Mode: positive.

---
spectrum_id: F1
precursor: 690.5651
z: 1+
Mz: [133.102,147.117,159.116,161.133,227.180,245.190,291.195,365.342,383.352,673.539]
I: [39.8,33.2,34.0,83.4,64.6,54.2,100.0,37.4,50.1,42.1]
ion: [null,null,null,null,"C17H23+","C17H25O+","C18H27O3+","C24H45O2+","C24H47O3+","C42H73O6+"]
Call: Ion formula probably C42H76NO6+. Estimated probability 0.72. RT 1071 s.

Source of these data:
Source given for the study: eudicotyledons
Instrument: Maxis II q-TOF
Preparation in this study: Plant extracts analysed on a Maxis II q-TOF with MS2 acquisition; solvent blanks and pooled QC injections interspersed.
Study: Various plant parts
Accession: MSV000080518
